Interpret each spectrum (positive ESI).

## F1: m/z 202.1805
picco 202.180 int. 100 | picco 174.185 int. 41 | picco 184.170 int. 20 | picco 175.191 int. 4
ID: Likely formula C11H23NO2 ([M+H]+, ion C11H24NO2+). Confidence 0.97. Observed at 3.0 min.
Peak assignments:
  174.185 = C10H24NO+ (loss of CO)
  184.170 = C11H22NO+ (loss of H2O)
  202.180 = C11H24NO2+ (precursor)
Possible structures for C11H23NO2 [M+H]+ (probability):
  18% CCCCCCCCN(C=O)CCO (in silico)
  82% something else

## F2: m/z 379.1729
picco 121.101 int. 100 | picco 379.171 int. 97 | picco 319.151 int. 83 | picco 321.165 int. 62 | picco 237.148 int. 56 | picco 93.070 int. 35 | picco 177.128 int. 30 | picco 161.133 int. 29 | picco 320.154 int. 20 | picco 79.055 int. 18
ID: Likely formula C18H28O7 ([M+Na]+, ion C18H28NaO7+). Likely class: Carboxylic acids and derivatives. Confidence 0.95. Observed at 3.1 min.
Peak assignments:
  93.070 = C7H9+
  121.101 = C9H13+
  161.133 = C12H17+
  177.128 = C12H17O+
  237.148 = C14H21O3+ (loss of C4H7NaO4)
  319.151 = C16H24NaO5+ (loss of C2H4O2)
  379.171 = C18H28NaO7+ (precursor)

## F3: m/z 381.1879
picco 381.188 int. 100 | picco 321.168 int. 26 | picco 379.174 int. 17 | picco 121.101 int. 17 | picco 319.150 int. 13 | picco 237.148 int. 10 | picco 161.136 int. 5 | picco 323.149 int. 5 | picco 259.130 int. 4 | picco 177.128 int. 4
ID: Likely formula C18H30O7 ([M+Na]+, ion C18H30NaO7+). Confidence 0.97. Observed at 3.1 min.
Peak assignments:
  121.101 = C9H13+
  177.128 = C12H17O+
  237.148 = C14H21O3+ (loss of C4H9NaO4)
  259.130 = C14H20NaO3+ (loss of C4H10O4)
  321.168 = C16H26NaO5+ (loss of C2H4O2)
  381.188 = C18H30NaO7+ (precursor)
Possible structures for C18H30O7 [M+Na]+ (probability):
  16% 2-[6-(2,4-diacetyloxybutyl)-3-methyloxan-2-yl]ethyl acetate, CC(=O)OCCC(CC1CCC(C)C(CCOC(C)=O)O1)OC(C)=O
  84% something else

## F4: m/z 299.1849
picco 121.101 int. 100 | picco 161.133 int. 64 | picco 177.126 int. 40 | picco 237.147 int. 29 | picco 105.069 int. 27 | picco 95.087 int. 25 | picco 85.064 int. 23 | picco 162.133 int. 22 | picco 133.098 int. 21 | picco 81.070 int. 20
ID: The ion is C16H27O5+. Confidence 0.92. Observed at 3.1 min.
Peak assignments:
  81.070 = C6H9+
  85.064 = C5H9O+
  105.069 = C8H9+ (loss of C8H18O5)
  121.101 = C9H13+ (loss of C7H14O5)
  161.133 = C12H17+ (loss of C4H10O5)
Possible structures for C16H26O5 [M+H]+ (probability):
  6% COC1OC(OC(C)=O)C23OCCC2C(C)CCC3C1C
  4% COC1OC2OC3(C)OC24C(CC3O)C(C)CCC4C1C
  90% something else

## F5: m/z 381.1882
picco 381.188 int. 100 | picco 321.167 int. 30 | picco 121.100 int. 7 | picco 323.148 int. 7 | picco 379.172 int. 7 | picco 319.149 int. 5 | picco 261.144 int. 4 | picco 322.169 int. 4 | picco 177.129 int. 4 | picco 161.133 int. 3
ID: Likely formula C18H30O7 ([M+Na]+, ion C18H30NaO7+). Confidence 0.96. Observed at 3.1 min.
Peak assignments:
  121.100 = C9H13+
  161.133 = C12H17+
  321.167 = C16H26NaO5+ (loss of C2H4O2)
  381.188 = C18H30NaO7+ (precursor)
Possible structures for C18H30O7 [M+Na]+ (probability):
  16% 2-[6-(2,4-diacetyloxybutyl)-3-methyloxan-2-yl]ethyl acetate, CC(=O)OCCC(CC1CCC(C)C(CCOC(C)=O)O1)OC(C)=O
  84% something else

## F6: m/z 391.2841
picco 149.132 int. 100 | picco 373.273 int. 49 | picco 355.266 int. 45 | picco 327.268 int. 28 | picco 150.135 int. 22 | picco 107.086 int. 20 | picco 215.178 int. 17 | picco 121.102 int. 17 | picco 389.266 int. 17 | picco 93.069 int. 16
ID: Likely formula C24H38O4 ([M+H]+, ion C24H39O4+). Likely class: Steroids and steroid derivatives. Confidence 0.93. Observed at 3.4 min.
Peak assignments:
  93.069 = C7H9+
  107.086 = C8H11+
  149.132 = C11H17+
  327.268 = C23H35O+ (loss of CH2O2 + H2O)
  373.273 = C24H37O3+ (loss of H2O)
Possible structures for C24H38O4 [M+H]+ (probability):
  20% 12-Ketolithocholic acid, CC(CCC(=O)O)C1CCC2C3CCC4CC(O)CCC4(C)C3CC(=O)C12C
  6% 3beta-Hydroxy-11-oxo-5beta-cholan-24-oic Acid, CC(CCC(=O)O)C1CCC2C3CCC4CC(O)CCC4(C)C3C(=O)CC12C
  6% 3a,7k-chenodeoxy-cholic-acid, CC(CCC(=O)O)C1CCC2C3C(=O)CC4CC(O)CCC4(C)C3CCC12C
  3% 7beta-Hydroxy-12-oxo-5beta-cholan-24-oic Acid, CC(CCC(=O)O)C1CCC2C3C(O)CC4CCCCC4(C)C3CC(=O)C12C
  65% something else

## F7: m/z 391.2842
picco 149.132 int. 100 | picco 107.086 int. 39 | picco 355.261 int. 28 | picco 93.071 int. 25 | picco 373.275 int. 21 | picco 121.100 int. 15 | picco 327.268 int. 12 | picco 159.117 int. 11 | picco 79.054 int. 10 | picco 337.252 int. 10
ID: Likely formula C24H38O4 ([M+H]+, ion C24H39O4+). Confidence 0.93. Observed at 3.4 min.
Peak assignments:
  79.054 = C6H7+
  93.071 = C7H9+
  107.086 = C8H11+
  121.100 = C9H13+
  149.132 = C11H17+
  159.117 = C12H15+
  327.268 = C23H35O+ (loss of CH2O2 + H2O)
  337.252 = C24H33O+ (loss of 3 H2O)
  373.275 = C24H37O3+ (loss of H2O)
Possible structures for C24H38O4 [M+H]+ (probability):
  20% 12-Ketolithocholic acid, CC(CCC(=O)O)C1CCC2C3CCC4CC(O)CCC4(C)C3CC(=O)C12C
  6% 3beta-Hydroxy-11-oxo-5beta-cholan-24-oic Acid, CC(CCC(=O)O)C1CCC2C3CCC4CC(O)CCC4(C)C3C(=O)CC12C
  6% 3a,7k-chenodeoxy-cholic-acid, CC(CCC(=O)O)C1CCC2C3C(=O)CC4CC(O)CCC4(C)C3CCC12C
  3% 7beta-Hydroxy-12-oxo-5beta-cholan-24-oic Acid, CC(CCC(=O)O)C1CCC2C3C(O)CC4CCCCC4(C)C3CC(=O)C12C
  65% something else

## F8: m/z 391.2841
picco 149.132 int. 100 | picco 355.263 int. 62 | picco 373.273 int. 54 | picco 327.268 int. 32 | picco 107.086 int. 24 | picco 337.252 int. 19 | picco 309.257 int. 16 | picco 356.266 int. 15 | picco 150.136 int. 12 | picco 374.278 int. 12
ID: The ion is C24H39O4+. Likely class: Steroids and steroid derivatives. Confidence 1.00. Observed at 3.4 min.
Peak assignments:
  107.086 = C8H11+
  149.132 = C11H17+
  309.257 = C23H33+ (loss of CH6O4)
  327.268 = C23H35O+ (loss of CH2O2 + H2O)
  337.252 = C24H33O+ (loss of 3 H2O)
  355.263 = C24H35O2+ (loss of 2 H2O)
  373.273 = C24H37O3+ (loss of H2O)

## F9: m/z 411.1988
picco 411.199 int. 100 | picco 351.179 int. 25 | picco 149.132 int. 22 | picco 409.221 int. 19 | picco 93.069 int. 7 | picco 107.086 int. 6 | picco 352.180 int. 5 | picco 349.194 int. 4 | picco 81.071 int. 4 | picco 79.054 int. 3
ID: Likely formula C19H32O8 ([M+Na]+, ion C19H32NaO8+). Likely class: Carboxylic acids and derivatives. Confidence 0.95. Observed at 3.4 min.
Peak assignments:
  79.054 = C6H7+
  93.069 = C7H9+
  107.086 = C8H11+
  149.132 = C11H17+
  351.179 = C17H28NaO6+ (loss of C2H4O2)
  411.199 = C19H32NaO8+ (precursor)

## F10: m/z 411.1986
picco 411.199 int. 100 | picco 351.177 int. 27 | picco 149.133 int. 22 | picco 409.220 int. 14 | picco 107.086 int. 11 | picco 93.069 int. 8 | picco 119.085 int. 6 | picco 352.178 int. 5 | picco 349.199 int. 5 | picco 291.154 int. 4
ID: Likely formula C19H32O8 ([M+Na]+, ion C19H32NaO8+). Confidence 0.95. Observed at 3.5 min.
Peak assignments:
  93.069 = C7H9+
  107.086 = C8H11+
  119.085 = C9H11+
  149.133 = C11H17+
  349.199 = C18H30NaO5+ (loss of CH2O3)
  351.177 = C17H28NaO6+ (loss of C2H4O2)
  411.199 = C19H32NaO8+ (precursor)

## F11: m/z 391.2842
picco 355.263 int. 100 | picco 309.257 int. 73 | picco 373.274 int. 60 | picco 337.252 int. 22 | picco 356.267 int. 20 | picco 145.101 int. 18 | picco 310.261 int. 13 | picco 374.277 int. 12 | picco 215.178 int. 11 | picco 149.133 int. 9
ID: C24H38O4, seen as [M+H]+. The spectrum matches 12-Ketolithocholic acid, CC(CCC(=O)O)C1CCC2C3CCC4CC(O)CCC4(C)C3CC(=O)C12C (MSI level 2). Observed at 3.5 min.
Peak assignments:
  145.101 = C11H13+
  149.133 = C11H17+
  309.257 = C23H33+ (loss of CH6O4)
  337.252 = C24H33O+ (loss of 3 H2O)
  355.263 = C24H35O2+ (loss of 2 H2O)
  373.274 = C24H37O3+ (loss of H2O)

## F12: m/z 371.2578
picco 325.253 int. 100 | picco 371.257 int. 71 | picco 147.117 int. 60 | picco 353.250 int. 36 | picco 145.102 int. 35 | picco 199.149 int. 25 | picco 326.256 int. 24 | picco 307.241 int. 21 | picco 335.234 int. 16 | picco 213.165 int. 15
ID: The ion is C24H35O3+. Likely class: Steroids and steroid derivatives. Confidence 1.00. Observed at 3.5 min.
Peak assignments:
  145.102 = C11H13+
  147.117 = C11H15+
  199.149 = C15H19+ (loss of C9H16O3)
  213.165 = C16H21+ (loss of C8H14O3)
  325.253 = C23H33O+ (loss of CH2O2)
  371.257 = C24H35O3+ (precursor)
Possible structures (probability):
  38% 3,12-Diketocholanic acid, CC(CCC(=O)O)C1CCC2C3CCC4CC(=O)CCC4(C)C3CC(=O)C12C as [M+H-H2O]+
  3% 3-alpha-7-beta-12-keto, CC(CCC(=O)O)C1CCC2C3C(O)CC4CC(O)CCC4(C)C3CC(=O)C12C as [M+H-2H2O]+
  59% something else

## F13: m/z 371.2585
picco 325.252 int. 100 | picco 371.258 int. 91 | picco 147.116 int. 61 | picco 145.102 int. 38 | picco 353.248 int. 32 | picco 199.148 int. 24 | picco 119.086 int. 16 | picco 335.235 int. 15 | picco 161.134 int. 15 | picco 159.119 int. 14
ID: The ion is C24H35O3+. Confidence 1.00. Observed at 3.5 min.
Peak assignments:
  119.086 = C9H11+
  145.102 = C11H13+
  147.116 = C11H15+
  199.148 = C15H19+ (loss of C9H16O3)
  325.252 = C23H33O+ (loss of CH2O2)
  353.248 = C24H33O2+ (loss of H2O)
  371.258 = C24H35O3+ (precursor)
Possible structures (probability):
  38% 3,12-Diketocholanic acid, CC(CCC(=O)O)C1CCC2C3CCC4CC(=O)CCC4(C)C3CC(=O)C12C as [M+H-H2O]+
  3% 3-alpha-7-beta-12-keto, CC(CCC(=O)O)C1CCC2C3C(O)CC4CC(O)CCC4(C)C3CC(=O)C12C as [M+H-2H2O]+
  59% something else

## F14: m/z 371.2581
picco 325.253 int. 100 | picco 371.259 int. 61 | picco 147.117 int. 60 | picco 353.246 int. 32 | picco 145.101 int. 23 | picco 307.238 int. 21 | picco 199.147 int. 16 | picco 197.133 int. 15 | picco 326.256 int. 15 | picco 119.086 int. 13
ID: The ion is C24H35O3+. Likely class: Steroids and steroid derivatives. Confidence 1.00. Observed at 3.6 min.
Peak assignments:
  119.086 = C9H11+
  145.101 = C11H13+
  147.117 = C11H15+
  197.133 = C15H17+ (loss of C9H18O3)
  199.147 = C15H19+ (loss of C9H16O3)
  325.253 = C23H33O+ (loss of CH2O2)
  371.259 = C24H35O3+ (precursor)
Possible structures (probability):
  38% 3,12-Diketocholanic acid, CC(CCC(=O)O)C1CCC2C3CCC4CC(=O)CCC4(C)C3CC(=O)C12C as [M+H-H2O]+
  3% 3-alpha-7-beta-12-keto, CC(CCC(=O)O)C1CCC2C3C(O)CC4CC(O)CCC4(C)C3CC(=O)C12C as [M+H-2H2O]+
  59% something else

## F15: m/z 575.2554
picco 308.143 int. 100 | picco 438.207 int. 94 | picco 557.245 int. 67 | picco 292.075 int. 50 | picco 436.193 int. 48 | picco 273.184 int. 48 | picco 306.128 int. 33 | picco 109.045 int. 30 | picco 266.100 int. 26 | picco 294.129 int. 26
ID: Likely formula C33H35FN2O6 ([M+H]+, ion C33H36FN2O6+). Confidence 0.90. Observed at 3.6 min.
Peak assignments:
  109.045 = C7H6F+
  273.184 = C18H25O2+
  308.143 = C23H18N+
  436.193 = C26H27FNO4+ (loss of C7H9NO2)
  557.245 = C33H34FN2O5+ (loss of H2O)
Possible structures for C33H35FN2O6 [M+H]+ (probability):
  48% CC(C)C1(C(=O)Nc2ccccc2)C(=O)N(CCC(O)CC(O)CC(=O)O)C(c2ccc(F)cc2)=C1c1ccccc1
  52% something else

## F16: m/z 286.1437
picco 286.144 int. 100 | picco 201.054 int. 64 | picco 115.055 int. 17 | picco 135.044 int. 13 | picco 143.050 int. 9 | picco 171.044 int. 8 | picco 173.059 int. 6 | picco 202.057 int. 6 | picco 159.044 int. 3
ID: Level 2: Piperine | C17H19NO3 | [M+H]+ | O=C(C=CC=Cc1ccc2c(c1)OCO2)N1CCCCC1. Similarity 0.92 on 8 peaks. Observed at 3.6 min.
Peak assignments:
  115.055 = C9H7+ (loss of C8H13NO3)
  135.044 = C8H7O2+ (loss of C9H13NO)
  143.050 = C10H7O+ (loss of C7H13NO2)
  159.044 = C10H7O2+ (loss of C7H13NO)
  171.044 = C11H7O2+ (loss of C6H13NO)
  173.059 = C11H9O2+ (piece *C=CC=Cc1ccc2c(c1)OCO2)
  201.054 = C12H9O3+ (piece *C(=O)C=CC=Cc1ccc2c(c1)OCO2)
  286.144 = C17H20NO3+ (precursor)

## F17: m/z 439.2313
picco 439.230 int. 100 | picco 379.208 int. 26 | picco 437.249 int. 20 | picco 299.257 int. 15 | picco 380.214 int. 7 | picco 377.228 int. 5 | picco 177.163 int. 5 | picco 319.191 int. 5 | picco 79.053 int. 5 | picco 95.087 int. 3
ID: Likely formula C21H36O8 ([M+Na]+, ion C21H36NaO8+). Confidence 0.96. Observed at 3.8 min.
Peak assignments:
  177.163 = C13H21+
  299.257 = C18H35O3+ (loss of C3HNaO5)
  319.191 = C19H27O4+ (loss of C2H9NaO4)
  379.208 = C19H32NaO6+ (loss of C2H4O2)
  439.230 = C21H36NaO8+ (precursor)

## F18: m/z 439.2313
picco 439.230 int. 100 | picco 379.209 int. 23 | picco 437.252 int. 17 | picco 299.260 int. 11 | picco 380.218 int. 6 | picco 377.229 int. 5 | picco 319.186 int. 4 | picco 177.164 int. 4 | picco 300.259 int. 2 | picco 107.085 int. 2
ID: Likely formula C21H36O8 ([M+Na]+, ion C21H36NaO8+). Confidence 0.97. Observed at 3.8 min.
Peak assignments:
  107.085 = C8H11+
  177.164 = C13H21+
  377.229 = C20H34NaO5+ (loss of CH2O3)
  379.209 = C19H32NaO6+ (loss of C2H4O2)
  380.218 = C21H32O6+•
  439.230 = C21H36NaO8+ (precursor)

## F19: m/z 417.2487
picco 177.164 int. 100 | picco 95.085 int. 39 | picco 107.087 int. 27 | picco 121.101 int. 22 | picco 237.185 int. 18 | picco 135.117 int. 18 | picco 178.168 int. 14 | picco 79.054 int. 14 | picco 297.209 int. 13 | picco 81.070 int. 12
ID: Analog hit: Linarionoside B | CC1=C(CCC(C)OC2OC(CO)C(O)C(O)C2O)C(C)(C)CC(O)C1 | [M+H]+ | delta +42.0106 | +C2H2O. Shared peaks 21, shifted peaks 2. Likely C21H36O8, observed as [M+H]+. The formula is firmer than the structure. Observed at 3.9 min.
Peak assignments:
  79.054 = C6H7+
  81.070 = C6H9+
  95.085 = C7H11+
  121.101 = C9H13+
  135.117 = C10H15+
  177.164 = C13H21+
  237.185 = C15H25O2+ (loss of C6H12O6)

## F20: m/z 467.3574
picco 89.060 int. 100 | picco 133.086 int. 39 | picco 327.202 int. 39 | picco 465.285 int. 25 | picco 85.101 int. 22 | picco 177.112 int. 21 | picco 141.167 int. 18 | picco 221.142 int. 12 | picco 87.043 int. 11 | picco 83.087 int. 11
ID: Likely formula C24H50O8 ([M+H]+, ion C24H51O8+). Likely class: Organooxygen compounds. Confidence 0.93. Observed at 3.9 min.
Peak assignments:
  85.101 = C6H13+
  87.043 = C4H7O2+
  89.060 = C4H9O2+
  133.086 = C6H13O3+
  177.112 = C8H17O4+
  327.202 = C14H31O8+ (loss of C10H20)
Possible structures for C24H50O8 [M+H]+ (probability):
  16% CCCCCCCCCCOCCOCCOCCOCCOCCOCCOCCO
  84% something else

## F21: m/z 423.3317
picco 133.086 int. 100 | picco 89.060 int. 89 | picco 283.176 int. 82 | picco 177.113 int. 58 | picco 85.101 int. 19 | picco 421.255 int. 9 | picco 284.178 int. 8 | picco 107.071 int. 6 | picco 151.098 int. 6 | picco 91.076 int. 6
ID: Likely formula C22H46O7 ([M+H]+, ion C22H47O7+). Likely class: Organooxygen compounds. Confidence 0.95. Observed at 3.9 min.
Peak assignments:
  85.101 = C6H13+
  89.060 = C4H9O2+
  91.076 = C4H11O2+
  107.071 = C4H11O3+
  133.086 = C6H13O3+
  177.113 = C8H17O4+
  283.176 = C12H27O7+ (loss of C10H20)
Possible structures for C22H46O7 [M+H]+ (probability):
  60% CCCCCCCCCCOCCOCCOCCOCCOCCOCCO
  5% CCCCCC(CCC)COCCOCCOCCOCCOCCOCCO
  35% something else

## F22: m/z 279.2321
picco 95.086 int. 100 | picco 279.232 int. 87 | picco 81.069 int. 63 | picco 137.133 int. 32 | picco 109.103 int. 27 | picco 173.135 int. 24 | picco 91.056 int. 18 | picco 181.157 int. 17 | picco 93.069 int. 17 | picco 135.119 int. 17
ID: The ion is C18H31O2+. Confidence 1.00. Observed at 4.0 min.
Peak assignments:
  81.069 = C6H9+ (loss of C12H22O2)
  93.069 = C7H9+ (loss of C11H22O2)
  95.086 = C7H11+ (loss of C11H20O2)
  137.133 = C10H17+ (loss of C8H14O2)
  279.232 = C18H31O2+ (precursor)

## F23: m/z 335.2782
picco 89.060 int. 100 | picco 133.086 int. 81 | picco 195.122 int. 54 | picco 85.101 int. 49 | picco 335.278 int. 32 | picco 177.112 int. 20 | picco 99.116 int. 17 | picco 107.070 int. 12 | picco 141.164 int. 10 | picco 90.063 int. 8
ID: The ion is C18H39O5+. Likely class: Organooxygen compounds. Confidence 1.00. Observed at 4.1 min.
Peak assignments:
  85.101 = C6H13+
  107.070 = C4H11O3+
  141.164 = C10H21+ (loss of C8H18O5)
  195.122 = C8H19O5+ (loss of C10H20)
  335.278 = C18H39O5+ (precursor)

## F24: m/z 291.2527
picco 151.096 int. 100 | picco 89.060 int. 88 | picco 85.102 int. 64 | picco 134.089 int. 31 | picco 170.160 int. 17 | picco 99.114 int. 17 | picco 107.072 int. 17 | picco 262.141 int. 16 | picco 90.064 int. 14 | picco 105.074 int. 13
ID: Likely formula C16H34O4 ([M+H]+, ion C16H35O4+). Confidence 0.98. Observed at 4.1 min.
Peak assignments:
  85.102 = C6H13+
  151.096 = C6H15O4+ (loss of C10H20)
Possible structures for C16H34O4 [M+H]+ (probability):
  29% 2-[2-(2-decoxyethoxy)ethoxy]ethanol, CCCCCCCCCCOCCOCCOCCO
  3% 2-[2-[2-(3-methylnonoxy)ethoxy]ethoxy]ethanol, CCCCCCC(C)CCOCCOCCOCCO
  68% something else

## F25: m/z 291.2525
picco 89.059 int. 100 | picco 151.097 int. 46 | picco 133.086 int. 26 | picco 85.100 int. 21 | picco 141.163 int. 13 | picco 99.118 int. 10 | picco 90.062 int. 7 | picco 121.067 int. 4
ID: Likely formula C16H34O4 ([M+H]+, ion C16H35O4+). Confidence 0.96. Observed at 4.1 min.
Peak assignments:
  141.163 = C10H21+ (loss of C6H14O4)
  151.097 = C6H15O4+ (loss of C10H20)
Possible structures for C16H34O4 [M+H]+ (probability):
  30% 2-[2-(2-decoxyethoxy)ethoxy]ethanol, CCCCCCCCCCOCCOCCOCCO
  16% 2-[2-[2-(8-methylnonoxy)ethoxy]ethoxy]ethanol, CC(C)CCCCCCCOCCOCCOCCO
  6% 2-[2-[2-(7-methylnonoxy)ethoxy]ethoxy]ethanol, CCC(C)CCCCCCOCCOCCOCCO
  6% 2-[2-[2-(3-methylnonoxy)ethoxy]ethoxy]ethanol, CCCCCCC(C)CCOCCOCCOCCO
  42% something else

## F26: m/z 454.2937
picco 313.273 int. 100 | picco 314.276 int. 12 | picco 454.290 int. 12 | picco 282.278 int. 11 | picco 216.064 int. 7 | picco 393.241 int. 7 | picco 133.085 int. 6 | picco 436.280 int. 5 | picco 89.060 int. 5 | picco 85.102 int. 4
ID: Fragments are those of a lysophosphatidylethanolamine. Mass fits LPE 16:0, C21H44NO7P, as [M+H]+. The spectrum gives chain length, not branching or attachment site. Observed at 4.2 min.
Peak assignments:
  85.102 = C6H13+
  89.060 = C4H9O2+
  282.278 = C18H36NO+ (loss of C3H9O6P)
  313.273 = C19H37O3+ (loss of C2H8NO4P)
  393.241 = C19H38O6P+ (loss of C2H7NO)
  454.290 = C21H45NO7P+ (precursor)

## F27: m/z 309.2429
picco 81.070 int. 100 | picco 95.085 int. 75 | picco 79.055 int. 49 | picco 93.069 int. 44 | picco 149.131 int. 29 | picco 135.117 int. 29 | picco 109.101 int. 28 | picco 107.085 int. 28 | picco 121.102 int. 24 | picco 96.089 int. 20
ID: The ion is C19H33O3+. Confidence 1.00. Observed at 4.2 min.
Peak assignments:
  79.055 = C6H7+
  81.070 = C6H9+
  93.069 = C7H9+
  95.085 = C7H11+
  107.085 = C8H11+
  109.101 = C8H13+
  121.102 = C9H13+ (loss of C10H20O3)
  135.117 = C10H15+ (loss of C9H18O3)
Possible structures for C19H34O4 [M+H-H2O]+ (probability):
  11% Avocadyne Acetate, C#CCCCCCCCCCCCC(O)CC(O)COC(C)=O
  89% something else

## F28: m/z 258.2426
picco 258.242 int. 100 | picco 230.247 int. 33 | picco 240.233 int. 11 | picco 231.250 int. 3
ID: Likely formula C15H31NO2 ([M+H]+, ion C15H32NO2+). Confidence 0.94. Observed at 4.3 min.
Peak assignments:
  230.247 = C14H32NO+ (loss of CO)
  240.233 = C15H30NO+ (loss of H2O)
  258.242 = C15H32NO2+ (precursor)

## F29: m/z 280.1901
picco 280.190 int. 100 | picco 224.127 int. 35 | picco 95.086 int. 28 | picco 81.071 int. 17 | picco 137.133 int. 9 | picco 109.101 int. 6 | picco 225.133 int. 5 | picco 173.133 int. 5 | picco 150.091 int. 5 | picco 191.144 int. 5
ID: The ion is C16H26NO3+. Confidence 0.99. Observed at 4.3 min.
Peak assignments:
  81.071 = C6H9+ (loss of C10H17NO3)
  95.086 = C7H11+ (loss of C9H15NO3)
  109.101 = C8H13+ (loss of C8H13NO3)
  137.133 = C10H17+ (loss of C6H9NO3)
  150.091 = C9H12NO+ (loss of C7H14O2)
  173.133 = C13H17+ (loss of C3H9NO3)
  191.144 = C13H19O+ (loss of C3H7NO2)
  224.127 = C12H18NO3+ (loss of C4H8)
  280.190 = C16H26NO3+ (precursor)

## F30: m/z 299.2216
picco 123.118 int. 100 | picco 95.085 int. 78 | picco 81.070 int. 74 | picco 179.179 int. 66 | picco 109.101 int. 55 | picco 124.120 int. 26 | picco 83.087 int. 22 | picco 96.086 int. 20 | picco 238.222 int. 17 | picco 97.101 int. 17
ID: Likely formula C17H30O4 ([M+H]+, ion C17H31O4+). Confidence 0.93. Observed at 4.4 min.
Peak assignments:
  81.070 = C6H9+
  95.085 = C7H11+
  97.101 = C7H13+
  109.101 = C8H13+ (loss of C9H18O4)
  123.118 = C9H15+ (loss of C8H16O4)
  179.179 = C13H23+ (loss of C4H8O4)

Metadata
Sample origin: Homo sapiens
Acquired on: maXis
Preparation in this study: Fecal extracts analysed by untargeted LC-MS/MS on a Bruker maXis qTOF mass spectrometer.
Plant types per week: fewer than 5
Material: feces
Method: maXis qTOF LC-MS/MS
Study: Feature-Based Molecular Networking Workshop - American Gut subset with metadata for plant consumption
